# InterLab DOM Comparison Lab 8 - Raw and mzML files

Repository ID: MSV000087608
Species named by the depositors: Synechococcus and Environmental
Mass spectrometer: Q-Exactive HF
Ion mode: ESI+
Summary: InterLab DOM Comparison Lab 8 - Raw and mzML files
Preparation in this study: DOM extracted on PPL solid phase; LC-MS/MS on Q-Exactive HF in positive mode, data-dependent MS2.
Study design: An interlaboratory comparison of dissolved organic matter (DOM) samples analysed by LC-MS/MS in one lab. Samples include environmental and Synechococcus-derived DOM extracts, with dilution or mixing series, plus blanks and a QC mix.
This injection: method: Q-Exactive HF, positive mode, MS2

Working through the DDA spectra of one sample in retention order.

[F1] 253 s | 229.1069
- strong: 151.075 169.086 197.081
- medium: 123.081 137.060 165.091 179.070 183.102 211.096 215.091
Composition C11H17O5+; not identified further.
Peaks: 215.091 C10H15O5+ (CH2 lost); 211.096 C11H15O4+ (H2O lost); 197.081 C10H13O4+ (CH4O lost); 183.102 C10H15O3+ (CH2O2 lost); 179.070 C10H11O3+ (CH6O2 lost); 169.086 C9H13O3+ (C2H4O2 lost); 165.091 C10H13O2+ (CH2O2 + H2O lost); 151.075 C9H11O2+ (C2H6O3 lost); 137.060 C8H9O2+ (C3H8O3 lost); 123.081 C8H11O+

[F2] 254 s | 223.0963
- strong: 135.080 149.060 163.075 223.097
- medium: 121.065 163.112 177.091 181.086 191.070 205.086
Composition C12H15O4+; not identified further.
Peaks: 223.097 C12H15O4+ precursor; 205.086 C12H13O3+ (H2O lost); 191.070 C11H11O3+ (CH4O lost); 181.086 C10H13O3+ (C2H2O lost); 177.091 C11H13O2+ (CH2O2 lost); 163.075 C10H11O2+ (C2H4O2 lost); 149.060 C9H9O2+ (C3H6O2 lost); 135.080 C9H11O+ (C3H4O3 lost); 121.065 C8H9O+

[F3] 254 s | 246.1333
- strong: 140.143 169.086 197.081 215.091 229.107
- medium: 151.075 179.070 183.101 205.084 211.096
Composition C11H20NO5+; not identified further.
Peaks: 229.107 C11H17O5+ (NH3 lost); 215.091 C10H15O5+ (CH5N lost); 211.096 C11H15O4+ (H2O + NH3 lost); 197.081 C10H13O4+ (CH7NO lost); 183.101 C10H15O3+ (CH5NO2 lost); 179.070 C10H11O3+ (CH9NO2 lost); 169.086 C9H13O3+ (C2H7NO2 lost); 151.075 C9H11O2+ (C2H9NO3 lost)

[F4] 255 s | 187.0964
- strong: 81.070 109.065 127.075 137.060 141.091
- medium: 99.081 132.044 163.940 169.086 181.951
C9H15O4+; most likely C9H14O4 as [M+H]+. No structure assigned.
Peaks: 169.086 C9H13O3+ (H2O lost); 141.091 C8H13O2+ (CH2O2 lost); 137.060 C8H9O2+ (CH6O2 lost); 127.075 C7H11O2+ (C2H4O2 lost); 109.065 C7H9O+ (C2H6O3 lost); 99.081 C6H11O+ (C3H4O3 lost); 81.070 C6H9+

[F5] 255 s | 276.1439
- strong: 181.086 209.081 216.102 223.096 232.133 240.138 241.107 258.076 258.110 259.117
Composition C12H22NO6+; not identified further.
Peaks: 259.117 C12H19O6+ (NH3 lost); 258.110 C12H18O6+•; 241.107 C12H17O5+ (H2O + NH3 lost); 223.096 C12H15O4+ (2 H2O + NH3 lost); 209.081 C11H13O4+ (CH9NO2 lost); 181.086 C10H13O3+ (C2H9NO3 lost)

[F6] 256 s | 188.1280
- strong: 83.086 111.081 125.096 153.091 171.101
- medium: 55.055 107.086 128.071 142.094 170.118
C9H18NO3+; most likely C9H14O3 as [M+NH4]+. No structure assigned.
Peaks: 171.101 C9H15O3+ (NH3 lost); 170.118 C9H16NO2+ (H2O lost); 153.091 C9H13O2+ (H2O + NH3 lost); 125.096 C8H13O+ (CH5NO2 lost); 111.081 C7H11O+ (C2H7NO2 lost); 107.086 C8H11+ (CH7NO3 lost); 83.086 C6H11+; 55.055 C4H7+

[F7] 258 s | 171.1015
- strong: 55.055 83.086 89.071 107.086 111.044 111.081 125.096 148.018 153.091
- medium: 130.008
Composition C9H15O3+; not identified further.
Peaks: 153.091 C9H13O2+ (H2O lost); 125.096 C8H13O+ (CH2O2 lost); 111.081 C7H11O+ (C2H4O2 lost); 111.044 C6H7O2+ (C3H8O lost); 107.086 C8H11+ (CH2O2 + H2O lost); 83.086 C6H11+ (C3H4O3 lost); 55.055 C4H7+

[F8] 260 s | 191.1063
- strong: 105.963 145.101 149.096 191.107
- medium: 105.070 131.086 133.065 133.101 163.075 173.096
Composition C12H15O2+; not identified further.
Peaks: 191.107 C12H15O2+ precursor; 173.096 C12H13O+ (H2O lost); 163.075 C10H11O2+ (C2H4 lost); 149.096 C10H13O+ (C2H2O lost); 145.101 C11H13+ (CH2O2 lost); 133.101 C10H13+ (C2H2O2 lost); 133.065 C9H9O+ (C3H6O lost); 131.086 C10H11+ (C2H4O2 lost); 105.070 C8H9+ (C4H6O2 lost)

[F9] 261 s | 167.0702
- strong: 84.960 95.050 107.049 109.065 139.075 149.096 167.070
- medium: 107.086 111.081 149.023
Composition C9H11O3+; not identified further.
Peaks: 167.070 C9H11O3+ precursor; 139.075 C8H11O2+ (CO lost); 111.081 C7H11O+ (C2O2 lost); 109.065 C7H9O+ (C2H2O2 lost); 107.049 C7H7O+ (C2H4O2 lost); 95.050 C6H7O+ (C3H4O2 lost)

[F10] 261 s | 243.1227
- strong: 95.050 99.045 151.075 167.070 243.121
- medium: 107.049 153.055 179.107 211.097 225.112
Not annotated.

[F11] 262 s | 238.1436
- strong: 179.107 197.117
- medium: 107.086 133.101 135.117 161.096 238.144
Composition C13H20NO3+; not identified further.
Peaks: 238.144 C13H20NO3+ precursor; 197.117 C11H17O3+ (C2H3N lost); 179.107 C11H15O2+ (C2H5NO lost); 161.096 C11H13O+ (C2H7NO2 lost); 135.117 C10H15+; 133.101 C10H13+; 107.086 C8H11+

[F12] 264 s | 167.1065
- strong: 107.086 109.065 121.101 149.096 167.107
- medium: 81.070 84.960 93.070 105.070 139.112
Composition C10H15O2+; not identified further.
Peaks: 167.107 C10H15O2+ precursor; 149.096 C10H13O+ (H2O lost); 139.112 C9H15O+ (CO lost); 121.101 C9H13+ (CH2O2 lost); 109.065 C7H9O+ (C3H6O lost); 107.086 C8H11+ (C2H4O2 lost); 105.070 C8H9+ (C2H6O2 lost); 93.070 C7H9+ (C3H6O2 lost); 81.070 C6H9+ (C4H6O2 lost)

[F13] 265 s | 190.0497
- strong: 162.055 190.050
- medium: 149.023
C10H8NO3+; most likely C10H7NO3 as [M+H]+. No structure assigned.
Peaks: 190.050 C10H8NO3+ precursor; 162.055 C9H8NO2+ (CO lost); 149.023 C8H5O3+ (C2H3N lost)
Ranked candidates for C10H7NO3 [M+H]+: Kynurenic acid, O=C(O)c1cc(=O)c2ccccc2[nH]1, p=0.43; (8-hydroxyquinolin-2-yl) formate, O=COc1ccc2cccc(O)c2n1, p=0.07; 8-hydroxy-2-quinolinecarboxylic acid, O=C(O)c1ccc2cccc(O)c2n1, p=0.03; something else, p=0.47

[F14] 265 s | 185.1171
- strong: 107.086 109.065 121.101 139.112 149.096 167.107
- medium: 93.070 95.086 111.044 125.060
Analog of Loliolide (CC1(C)CC(O)CC2(C)OC(=O)C=C12); mass difference -12.0000, -C. Formula C10H16O3, [M+H]+. The link is tentative.
Peaks: 167.107 C10H15O2+ (H2O lost); 149.096 C10H13O+ (2 H2O lost); 139.112 C9H15O+ (CH2O2 lost); 125.060 C7H9O2+ (C3H8O lost); 121.101 C9H13+ (CH2O2 + H2O lost); 111.044 C6H7O2+ (C4H10O lost); 109.065 C7H9O+ (C3H8O2 lost); 107.086 C8H11+ (C2H6O3 lost); 95.086 C7H11+ (C3H6O3 lost); 93.070 C7H9+ (C3H8O3 lost)

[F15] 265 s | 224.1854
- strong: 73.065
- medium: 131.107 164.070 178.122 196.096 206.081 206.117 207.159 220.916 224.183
C10H26NO4+; most likely C10H22O4 as [M+NH4]+. No structure assigned.
Peaks: 207.159 C10H23O4+ (NH3 lost); 131.107 C7H15O2+ (C3H11NO2 lost); 73.065 C4H9O+

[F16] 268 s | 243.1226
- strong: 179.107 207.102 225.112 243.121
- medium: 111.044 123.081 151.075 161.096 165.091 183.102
Not annotated.

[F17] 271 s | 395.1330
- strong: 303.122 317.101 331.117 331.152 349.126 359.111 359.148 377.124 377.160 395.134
C19H23O9+; most likely C19H22O9 as [M+H]+. No structure assigned.
Peaks: 395.134 C19H23O9+ precursor; 377.124 C19H21O8+ (H2O lost)

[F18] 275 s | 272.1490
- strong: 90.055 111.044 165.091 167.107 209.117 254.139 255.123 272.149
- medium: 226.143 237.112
Composition C13H22NO5+; not identified further.
Peaks: 272.149 C13H22NO5+ precursor; 255.123 C13H19O5+ (NH3 lost); 254.139 C13H20NO4+ (H2O lost); 237.112 C13H17O4+ (H2O + NH3 lost); 226.143 C12H20NO3+ (CH2O2 lost); 209.117 C12H17O3+ (CH5NO2 lost); 167.107 C10H15O2+; 165.091 C10H13O2+; 111.044 C6H7O2+; 90.055 C3H8NO2+

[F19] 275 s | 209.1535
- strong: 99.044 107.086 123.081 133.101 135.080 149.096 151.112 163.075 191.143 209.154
Composition C13H21O2+; not identified further.
Peaks: 209.154 C13H21O2+ precursor; 191.143 C13H19O+ (H2O lost); 151.112 C10H15O+ (C3H6O lost); 149.096 C10H13O+ (C3H8O lost); 135.080 C9H11O+ (C4H10O lost); 133.101 C10H13+ (C3H8O2 lost); 123.081 C8H11O+ (C5H10O lost); 107.086 C8H11+; 99.044 C5H7O2+

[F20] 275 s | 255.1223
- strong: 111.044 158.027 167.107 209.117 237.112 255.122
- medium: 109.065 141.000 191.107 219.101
Composition C13H19O5+; not identified further.
Peaks: 255.122 C13H19O5+ precursor; 237.112 C13H17O4+ (H2O lost); 219.101 C13H15O3+ (2 H2O lost); 209.117 C12H17O3+ (CH2O2 lost); 191.107 C12H15O2+ (CH2O2 + H2O lost); 167.107 C10H15O2+ (C3H4O3 lost); 111.044 C6H7O2+; 109.065 C7H9O+

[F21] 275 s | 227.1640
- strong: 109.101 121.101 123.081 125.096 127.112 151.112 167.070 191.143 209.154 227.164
C13H23O3+; most likely C13H22O3 as [M+H]+. No structure assigned.
Peaks: 227.164 C13H23O3+ precursor; 209.154 C13H21O2+ (H2O lost); 191.143 C13H19O+ (2 H2O lost); 151.112 C10H15O+ (C3H8O2 lost); 127.112 C8H15O+; 125.096 C8H13O+; 123.081 C8H11O+; 121.101 C9H13+; 109.101 C8H13+
Ranked candidates for C13H22O3 [M+H]+: 6,6-dimethyl-2,5,10-undecanetrione, CC(=O)CCCC(C)(C)C(=O)CCC(C)=O, p=0.19; something else, p=0.81

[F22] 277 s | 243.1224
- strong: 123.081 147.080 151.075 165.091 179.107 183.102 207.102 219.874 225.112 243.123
C12H19O5+; most likely C12H18O5 as [M+H]+. No structure assigned.
Peaks: 243.123 C12H19O5+ precursor; 225.112 C12H17O4+ (H2O lost); 207.102 C12H15O3+ (2 H2O lost); 183.102 C10H15O3+ (C2H4O2 lost); 179.107 C11H15O2+ (CH2O2 + H2O lost); 165.091 C10H13O2+ (C2H6O3 lost); 151.075 C9H11O2+ (C3H8O3 lost); 147.080 C10H11O+ (C2H8O4 lost); 123.081 C8H11O+

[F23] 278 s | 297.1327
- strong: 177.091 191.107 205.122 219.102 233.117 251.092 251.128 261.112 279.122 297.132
C15H21O6+; most likely C15H20O6 as [M+H]+. No structure assigned.
Peaks: 297.132 C15H21O6+ precursor; 261.112 C15H17O4+ (2 H2O lost); 251.128 C14H19O4+ (CH2O2 lost); 251.092 C13H15O5+ (C2H6O lost); 233.117 C14H17O3+ (CH2O2 + H2O lost); 219.102 C13H15O3+ (C2H6O3 lost); 205.122 C13H17O2+ (C2H4O4 lost); 191.107 C12H15O2+; 177.091 C11H13O2+

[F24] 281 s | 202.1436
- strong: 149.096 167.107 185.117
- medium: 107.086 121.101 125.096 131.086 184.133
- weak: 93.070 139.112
Composition C10H20NO3+; not identified further.
Peaks: 185.117 C10H17O3+ (NH3 lost); 184.133 C10H18NO2+ (H2O lost); 167.107 C10H15O2+ (H2O + NH3 lost); 149.096 C10H13O+ (2 H2O + NH3 lost); 139.112 C9H15O+ (CH5NO2 lost); 131.086 C10H11+ (H9NO3 lost); 125.096 C8H13O+ (C2H7NO2 lost); 121.101 C9H13+ (CH7NO3 lost); 107.086 C8H11+ (C2H9NO3 lost)

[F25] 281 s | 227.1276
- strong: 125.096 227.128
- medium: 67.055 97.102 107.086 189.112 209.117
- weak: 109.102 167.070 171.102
Composition C12H19O4+; not identified further.
Peaks: 227.128 C12H19O4+ precursor; 209.117 C12H17O3+ (H2O lost); 189.112 C9H17O4+ (C3H2 lost); 171.102 C9H15O3+ (C3H4O lost); 167.070 C9H11O3+ (C3H8O lost); 125.096 C8H13O+; 109.102 C8H13+; 107.086 C8H11+; 97.102 C7H13+; 67.055 C5H7+

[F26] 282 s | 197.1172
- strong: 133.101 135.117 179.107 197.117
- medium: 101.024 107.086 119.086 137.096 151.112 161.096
Composition C11H17O3+; not identified further.
Peaks: 197.117 C11H17O3+ precursor; 179.107 C11H15O2+ (H2O lost); 161.096 C11H13O+ (2 H2O lost); 151.112 C10H15O+ (CH2O2 lost); 137.096 C9H13O+ (C2H4O2 lost); 135.117 C10H15+ (CH2O3 lost); 133.101 C10H13+ (CH2O2 + H2O lost); 119.086 C9H11+ (C2H6O3 lost); 107.086 C8H11+ (C3H6O3 lost); 101.024 C4H5O3+ (C7H12 lost)

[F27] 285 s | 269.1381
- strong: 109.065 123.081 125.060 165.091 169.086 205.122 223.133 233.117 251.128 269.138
Composition C14H21O5+; not identified further.
Peaks: 269.138 C14H21O5+ precursor; 251.128 C14H19O4+ (H2O lost); 233.117 C14H17O3+ (2 H2O lost); 223.133 C13H19O3+ (CH2O2 lost); 205.122 C13H17O2+ (CH2O2 + H2O lost); 169.086 C9H13O3+; 165.091 C10H13O2+; 125.060 C7H9O2+; 123.081 C8H11O+; 109.065 C7H9O+

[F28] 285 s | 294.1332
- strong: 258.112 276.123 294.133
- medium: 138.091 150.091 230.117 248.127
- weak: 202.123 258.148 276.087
C15H20NO5+; most likely C15H19NO5 as [M+H]+. No structure assigned.
Peaks: 294.133 C15H20NO5+ precursor; 276.123 C15H18NO4+ (H2O lost); 258.112 C15H16NO3+ (2 H2O lost); 230.117 C14H16NO2+ (CH2O2 + H2O lost); 202.123 C13H16NO+ (C2H4O4 lost); 150.091 C9H12NO+; 138.091 C8H12NO+

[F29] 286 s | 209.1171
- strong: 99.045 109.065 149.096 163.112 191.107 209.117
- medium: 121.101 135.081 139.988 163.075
Composition C12H17O3+; not identified further.
Peaks: 209.117 C12H17O3+ precursor; 191.107 C12H15O2+ (H2O lost); 163.112 C11H15O+ (CH2O2 lost); 163.075 C10H11O2+ (C2H6O lost); 149.096 C10H13O+ (C2H4O2 lost); 135.081 C9H11O+ (C3H6O2 lost); 121.101 C9H13+ (C3H4O3 lost); 109.065 C7H9O+; 99.045 C5H7O2+

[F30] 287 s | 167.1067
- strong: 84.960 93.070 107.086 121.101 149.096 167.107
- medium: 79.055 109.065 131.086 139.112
Composition C10H15O2+; not identified further.
Peaks: 167.107 C10H15O2+ precursor; 149.096 C10H13O+ (H2O lost); 139.112 C9H15O+ (CO lost); 131.086 C10H11+ (2 H2O lost); 121.101 C9H13+ (CH2O2 lost); 109.065 C7H9O+ (C3H6O lost); 107.086 C8H11+ (C2H4O2 lost); 93.070 C7H9+ (C3H6O2 lost); 79.055 C6H7+ (C4H8O2 lost)

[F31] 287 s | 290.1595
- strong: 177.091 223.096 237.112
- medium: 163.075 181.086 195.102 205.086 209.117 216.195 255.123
C13H24NO6+; most likely C13H20O6 as [M+NH4]+. No structure assigned.
Peaks: 255.123 C13H19O5+ (H2O + NH3 lost); 237.112 C13H17O4+ (2 H2O + NH3 lost); 223.096 C12H15O4+ (CH9NO2 lost); 209.117 C12H17O3+ (CH7NO3 lost); 205.086 C12H13O3+ (CH11NO3 lost); 195.102 C11H15O3+ (C2H9NO3 lost); 181.086 C10H13O3+; 177.091 C11H13O2+; 163.075 C10H11O2+

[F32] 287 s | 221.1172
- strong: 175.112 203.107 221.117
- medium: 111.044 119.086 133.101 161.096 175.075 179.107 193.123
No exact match. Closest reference: Terrecyclic Acid, C=C1C(=O)CC2C3CCC(C(=O)O)C12CC3(C)C ([M+H]+ 249.1485), shifted by -28.0313 (-C2H4). Likely C13H16O3, observed as [M+H]+. The formula is firmer than the structure.
Peaks: 221.117 C13H17O3+ precursor; 203.107 C13H15O2+ (H2O lost); 193.123 C12H17O2+ (CO lost); 179.107 C11H15O2+ (C2H2O lost); 175.112 C12H15O+ (CH2O2 lost); 175.075 C11H11O2+ (C2H6O lost); 161.096 C11H13O+ (C2H4O2 lost); 133.101 C10H13+ (C3H4O3 lost); 119.086 C9H11+

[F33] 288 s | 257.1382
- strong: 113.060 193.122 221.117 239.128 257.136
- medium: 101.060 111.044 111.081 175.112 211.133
Not annotated.

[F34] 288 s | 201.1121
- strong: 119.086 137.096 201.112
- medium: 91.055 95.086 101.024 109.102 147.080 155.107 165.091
Composition C10H17O4+; not identified further.
Peaks: 201.112 C10H17O4+ precursor; 165.091 C10H13O2+ (2 H2O lost); 155.107 C9H15O2+ (CH2O2 lost); 147.080 C10H11O+ (3 H2O lost); 137.096 C9H13O+ (CH2O2 + H2O lost); 119.086 C9H11+ (CH6O4 lost); 109.102 C8H13+ (C2H4O4 lost); 101.024 C4H5O3+; 95.086 C7H11+; 91.055 C7H7+

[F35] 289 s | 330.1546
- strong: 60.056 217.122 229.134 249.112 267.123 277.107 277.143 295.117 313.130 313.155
Composition C15H24NO7+; not identified further.
Peaks: 313.130 C15H21O7+ (NH3 lost); 295.117 C15H19O6+ (H2O + NH3 lost); 277.107 C15H17O5+ (2 H2O + NH3 lost); 267.123 C14H19O5+ (CH5NO2 lost); 249.112 C14H17O4+ (CH7NO3 lost); 217.122 C14H17O2+

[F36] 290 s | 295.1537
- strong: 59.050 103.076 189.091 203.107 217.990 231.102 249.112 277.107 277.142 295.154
Composition C16H23O5+; not identified further.
Peaks: 295.154 C16H23O5+ precursor; 249.112 C14H17O4+ (C2H6O lost); 231.102 C14H15O3+ (C2H8O2 lost); 203.107 C13H15O2+ (C3H8O3 lost); 189.091 C12H13O2+; 103.076 C5H11O2+; 59.050 C3H7O+

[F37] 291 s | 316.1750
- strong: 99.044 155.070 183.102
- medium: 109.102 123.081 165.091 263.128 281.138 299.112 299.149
C15H26NO6+; most likely C15H22O6 as [M+NH4]+. No structure assigned.
Peaks: 299.149 C15H23O6+ (NH3 lost); 281.138 C15H21O5+ (H2O + NH3 lost); 263.128 C15H19O4+ (2 H2O + NH3 lost); 183.102 C10H15O3+; 165.091 C10H13O2+; 155.070 C8H11O3+; 123.081 C8H11O+; 109.102 C8H13+; 99.044 C5H7O2+

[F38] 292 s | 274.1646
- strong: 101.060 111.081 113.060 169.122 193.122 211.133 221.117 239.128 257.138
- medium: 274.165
Composition C13H24NO5+; not identified further.
Peaks: 274.165 C13H24NO5+ precursor; 257.138 C13H21O5+ (NH3 lost); 239.128 C13H19O4+ (H2O + NH3 lost); 221.117 C13H17O3+ (2 H2O + NH3 lost); 211.133 C12H19O3+ (CH5NO2 lost); 193.122 C12H17O2+ (CH7NO3 lost); 169.122 C10H17O2+; 113.060 C6H9O2+; 111.081 C7H11O+; 101.060 C5H9O2+
